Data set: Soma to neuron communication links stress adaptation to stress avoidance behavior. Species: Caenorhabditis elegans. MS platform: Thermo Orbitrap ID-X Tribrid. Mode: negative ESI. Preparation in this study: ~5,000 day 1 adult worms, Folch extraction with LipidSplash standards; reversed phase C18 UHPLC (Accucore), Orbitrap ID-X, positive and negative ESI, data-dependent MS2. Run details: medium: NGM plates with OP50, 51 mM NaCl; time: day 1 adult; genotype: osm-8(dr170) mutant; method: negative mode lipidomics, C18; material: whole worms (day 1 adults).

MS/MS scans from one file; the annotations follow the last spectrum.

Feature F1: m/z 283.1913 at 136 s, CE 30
(59.0135, 0.40) <C2H3O2->, (83.0499, 0.29) <C5H7O->, (99.0455, 0.26) <C5H7O2->, (201.0250, 0.28), (236.8803, 0.29), (283.1914, 1.00) <precursor>
Feature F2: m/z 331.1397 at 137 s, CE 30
(59.0138, 1.00) <C2H3O2->, (87.0088, 0.14) <C3H3O3->, (271.1213, 0.16)
Feature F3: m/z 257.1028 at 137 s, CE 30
(73.0287, 0.53) <C3H5O2->, (87.0088, 0.87) <C3H3O3->, (137.0605, 0.46) <C8H9O2->, (209.8909, 0.43), (257.1042, 1.00) <precursor>
Feature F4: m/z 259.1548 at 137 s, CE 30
(59.0138, 0.68) <C2H3O2->, (65.8859, 0.18), (87.0085, 1.00) <C3H3O3->, (99.0449, 0.32) <C5H7O2->, (143.0712, 0.27) <C7H11O3->, (164.8154, 0.18), (215.0913, 0.21), (240.0372, 0.18), (259.1529, 0.41) <precursor>
Feature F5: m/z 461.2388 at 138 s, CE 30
(57.0347, 0.22) <C3H5O->, (59.0137, 1.00) <C2H3O2->, (61.9885, 0.21), (89.9262, 0.15), (113.0614, 0.19) <C6H9O2->, (154.0288, 0.20), (215.7832, 0.19), (306.2099, 0.18), (385.1875, 0.18) <C19H29O8- (loss of C3H8O2)>
Feature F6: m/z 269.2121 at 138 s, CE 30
(59.0139, 0.08) <C2H3O2->, (143.0723, 0.07) <C7H11O3->, (225.2232, 0.05) <C15H29O- (loss of CO2)>, (269.2130, 1.00) <precursor>
Feature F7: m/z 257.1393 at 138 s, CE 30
(59.0139, 0.66) <C2H3O2->, (73.0295, 0.32) <C3H5O2->, (87.0085, 0.71) <C3H3O3->, (113.0609, 0.36) <C6H9O2->, (149.1808, 0.33), (153.0917, 0.31) <C9H13O2->, (155.0714, 0.50) <C8H11O3->, (213.1136, 0.33) <C11H17O4- (loss of C2H4O)>, (257.1400, 1.00) <precursor>
Feature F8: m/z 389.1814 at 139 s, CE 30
(59.0138, 1.00) <C2H3O2->, (87.0087, 0.14) <C3H3O3->, (94.1152, 0.10), (322.6687, 0.10), (345.3457, 0.09)

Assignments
F1 (283.1913): Composition C16H27O4-; not identified further. (p = 0.91)
F2 (331.1397): Composition C15H23O8-; not identified further. (p = 0.99)
F3 (257.1028): Composition C12H17O6-; not identified further.
F4 (259.1548): Composition C13H23O5-; not identified further.
F5 (461.2388): Composition C22H37O10-; not identified further. (p = 0.95)
F6 (269.2121): Composition C16H29O3-; not identified further. (p = 0.97)
F7 (257.1393): Composition C13H21O5-; not identified further. (p = 0.98)
F8 (389.1814): Composition C18H29O9-; not identified further.
